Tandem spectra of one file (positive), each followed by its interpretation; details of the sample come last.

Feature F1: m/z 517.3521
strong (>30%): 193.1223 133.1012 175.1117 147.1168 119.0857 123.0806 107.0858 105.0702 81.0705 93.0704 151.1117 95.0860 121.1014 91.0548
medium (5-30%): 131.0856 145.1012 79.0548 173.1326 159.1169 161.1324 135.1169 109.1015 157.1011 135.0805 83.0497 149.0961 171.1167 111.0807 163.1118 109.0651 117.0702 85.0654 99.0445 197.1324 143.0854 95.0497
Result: Composition C31H49O6+; not identified further. Observed at 633 s.
Peak assignments: 79.0548 = C6H7+; 81.0705 = C6H9+; 83.0497 = C5H7O+; 85.0654 = C5H9O+; 91.0548 = C7H7+; 93.0704 = C7H9+; 95.0497 = C6H7O+; 95.0860 = C7H11+; 99.0445 = C5H7O2+; 105.0702 = C8H9+; 107.0858 = C8H11+; 109.0651 = C7H9O+; 109.1015 = C8H13+; 111.0807 = C7H11O+; 117.0702 = C9H9+; 119.0857 = C9H11+; 135.0805 = C9H11O+; 135.1169 = C10H15+; 143.0854 = C11H11+; 149.0961 = C10H13O+; 151.1117 = C10H15O+; 157.1011 = C12H13+; 159.1169 = C12H15+; 161.1324 = C12H17+; 163.1118 = C11H15O+; 171.1167 = C13H15+; 173.1326 = C13H17+; 175.1117 = C12H15O+; 193.1223 = C12H17O2+; 197.1324 = C15H17+

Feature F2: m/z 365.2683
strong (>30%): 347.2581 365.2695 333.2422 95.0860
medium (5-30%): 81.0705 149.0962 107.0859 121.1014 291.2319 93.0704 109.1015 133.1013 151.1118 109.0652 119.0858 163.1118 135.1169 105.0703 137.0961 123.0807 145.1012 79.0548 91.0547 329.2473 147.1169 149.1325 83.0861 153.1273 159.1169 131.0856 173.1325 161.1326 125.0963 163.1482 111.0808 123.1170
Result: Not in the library, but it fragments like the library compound (CC1=C(CCC(C)CC(=O)O)C2(C)CCCC(C)(C)C2C(=O)C1) offset by +44.0262 = +C2H4O. 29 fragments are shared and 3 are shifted. Likely C22H36O4, observed as [M+H]+. The scaffold is a hypothesis. Observed at 633 s.
Peak assignments: 79.0548 = C6H7+; 81.0705 = C6H9+; 83.0861 = C6H11+; 91.0547 = C7H7+; 93.0704 = C7H9+; 95.0860 = C7H11+; 105.0703 = C8H9+; 107.0859 = C8H11+; 109.0652 = C7H9O+; 109.1015 = C8H13+; 119.0858 = C9H11+; 123.1170 = C9H15+; 125.0963 = C8H13O+; 135.1169 = C10H15+; 137.0961 = C9H13O+; 149.0962 = C10H13O+; 149.1325 = C11H17+; 151.1118 = C10H15O+; 153.1273 = C10H17O+; 159.1169 = C12H15+; 161.1326 = C12H17+; 163.1118 = C11H15O+; 173.1325 = C13H17+; 329.2473 = C22H33O2+; 347.2581 = C22H35O3+; 365.2695 = C22H37O4+ (precursor)

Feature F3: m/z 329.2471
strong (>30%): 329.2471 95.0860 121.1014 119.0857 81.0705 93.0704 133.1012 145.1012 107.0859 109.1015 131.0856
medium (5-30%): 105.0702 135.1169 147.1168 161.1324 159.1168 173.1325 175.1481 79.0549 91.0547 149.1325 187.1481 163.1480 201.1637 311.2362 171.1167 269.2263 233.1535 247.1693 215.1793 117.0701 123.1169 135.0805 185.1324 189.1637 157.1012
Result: Composition C22H33O2+; not identified further. Class: Fatty Acyls. Observed at 635 s.
Peak assignments: 79.0549 = C6H7+; 81.0705 = C6H9+; 91.0547 = C7H7+; 93.0704 = C7H9+; 95.0860 = C7H11+; 105.0702 = C8H9+; 107.0859 = C8H11+; 109.1015 = C8H13+; 117.0701 = C9H9+; 119.0857 = C9H11+; 123.1169 = C9H15+; 135.0805 = C9H11O+; 135.1169 = C10H15+; 149.1325 = C11H17+; 157.1012 = C12H13+; 159.1168 = C12H15+; 161.1324 = C12H17+; 163.1480 = C12H19+; 171.1167 = C13H15+; 173.1325 = C13H17+; 175.1481 = C13H19+; 185.1324 = C14H17+; 187.1481 = C14H19+; 189.1637 = C14H21+; 201.1637 = C15H21+; 215.1793 = C16H23+; 233.1535 = C15H21O2+; 247.1693 = C16H23O2+; 269.2263 = C20H29+; 311.2362 = C22H31O+; 329.2471 = C22H33O2+ (precursor)

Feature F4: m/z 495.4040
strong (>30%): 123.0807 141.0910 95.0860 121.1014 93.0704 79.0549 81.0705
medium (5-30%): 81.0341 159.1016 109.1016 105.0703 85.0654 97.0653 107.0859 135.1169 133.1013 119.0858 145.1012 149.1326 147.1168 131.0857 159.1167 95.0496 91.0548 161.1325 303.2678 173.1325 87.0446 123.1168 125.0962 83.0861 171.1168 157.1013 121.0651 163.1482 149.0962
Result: Composition C30H55O5+; not identified further. Observed at 628 s.
Peak assignments: 79.0549 = C6H7+; 81.0341 = C5H5O+; 81.0705 = C6H9+; 83.0861 = C6H11+; 85.0654 = C5H9O+; 87.0446 = C4H7O2+; 91.0548 = C7H7+; 93.0704 = C7H9+; 95.0496 = C6H7O+; 95.0860 = C7H11+; 97.0653 = C6H9O+; 105.0703 = C8H9+; 107.0859 = C8H11+; 109.1016 = C8H13+; 119.0858 = C9H11+; 121.0651 = C8H9O+; 123.1168 = C9H15+; 125.0962 = C8H13O+; 135.1169 = C10H15+; 141.0910 = C8H13O2+; 149.0962 = C10H13O+; 149.1326 = C11H17+; 157.1013 = C12H13+; 159.1016 = C8H15O3+; 159.1167 = C12H15+; 161.1325 = C12H17+; 163.1482 = C12H19+; 171.1168 = C13H15+; 173.1325 = C13H17+; 303.2678 = C21H35O+

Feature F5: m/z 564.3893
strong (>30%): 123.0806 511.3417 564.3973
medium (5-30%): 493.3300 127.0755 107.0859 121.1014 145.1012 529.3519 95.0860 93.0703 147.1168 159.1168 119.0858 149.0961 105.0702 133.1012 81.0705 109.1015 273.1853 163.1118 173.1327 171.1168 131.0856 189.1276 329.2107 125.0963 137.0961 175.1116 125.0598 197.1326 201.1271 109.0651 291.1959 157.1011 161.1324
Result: C32H54NO7+; most likely C32H50O7 as [M+NH4]+. No structure assigned. Observed at 633 s.
Peak assignments: 81.0705 = C6H9+; 93.0703 = C7H9+; 95.0860 = C7H11+; 105.0702 = C8H9+; 107.0859 = C8H11+; 109.0651 = C7H9O+; 109.1015 = C8H13+; 119.0858 = C9H11+; 125.0598 = C7H9O2+; 125.0963 = C8H13O+; 127.0755 = C7H11O2+; 137.0961 = C9H13O+; 149.0961 = C10H13O+; 157.1011 = C12H13+; 159.1168 = C12H15+; 161.1324 = C12H17+; 163.1118 = C11H15O+; 171.1168 = C13H15+; 173.1327 = C13H17+; 175.1116 = C12H15O+; 189.1276 = C13H17O+; 197.1326 = C15H17+; 201.1271 = C14H17O+; 273.1853 = C18H25O2+; 291.1959 = C18H27O3+; 329.2107 = C21H29O3+; 493.3300 = C32H45O4+; 511.3417 = C32H47O5+; 529.3519 = C32H49O6+

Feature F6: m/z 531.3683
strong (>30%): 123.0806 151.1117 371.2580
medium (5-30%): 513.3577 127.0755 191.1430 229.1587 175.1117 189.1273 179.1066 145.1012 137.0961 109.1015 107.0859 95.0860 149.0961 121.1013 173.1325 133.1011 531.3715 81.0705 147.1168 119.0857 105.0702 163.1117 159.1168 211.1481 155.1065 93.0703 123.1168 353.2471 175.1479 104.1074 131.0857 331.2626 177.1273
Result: Composition C32H51O6+; not identified further. Observed at 629 s.
Peak assignments: 81.0705 = C6H9+; 93.0703 = C7H9+; 95.0860 = C7H11+; 105.0702 = C8H9+; 107.0859 = C8H11+; 109.1015 = C8H13+; 119.0857 = C9H11+; 123.1168 = C9H15+; 127.0755 = C7H11O2+; 137.0961 = C9H13O+; 149.0961 = C10H13O+; 151.1117 = C10H15O+; 155.1065 = C9H15O2+; 159.1168 = C12H15+; 163.1117 = C11H15O+; 173.1325 = C13H17+; 175.1117 = C12H15O+; 175.1479 = C13H19+; 177.1273 = C12H17O+; 179.1066 = C11H15O2+; 189.1273 = C13H17O+; 191.1430 = C13H19O+; 211.1481 = C16H19+; 229.1587 = C16H21O+; 331.2626 = C22H35O2+; 353.2471 = C24H33O2+; 371.2580 = C24H35O3+; 513.3577 = C32H49O5+; 531.3715 = C32H51O6+ (precursor)

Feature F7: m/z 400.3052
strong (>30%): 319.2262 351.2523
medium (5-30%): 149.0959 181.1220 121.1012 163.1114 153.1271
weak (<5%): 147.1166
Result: Composition C22H42NO5+; not identified further. Observed at 631 s.
Peak assignments: 149.0959 = C10H13O+; 153.1271 = C10H17O+; 163.1114 = C11H15O+; 181.1220 = C11H17O2+; 319.2262 = C20H31O3+; 351.2523 = C21H35O4+

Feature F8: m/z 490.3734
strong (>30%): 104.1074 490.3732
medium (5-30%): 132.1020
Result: Composition C26H52NO7+; not identified further. Observed at 634 s.
Peak assignments: 104.1074 = C5H14NO+; 132.1020 = C6H14NO2+; 490.3732 = C26H52NO7+ (precursor)

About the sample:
Source given for the study: environmental samples
Instrument: Q Exactive
Sample metadata: extract: PPL solid-phase extraction; material: seawater dissolved organic matter; setting: sea foam
Dataset: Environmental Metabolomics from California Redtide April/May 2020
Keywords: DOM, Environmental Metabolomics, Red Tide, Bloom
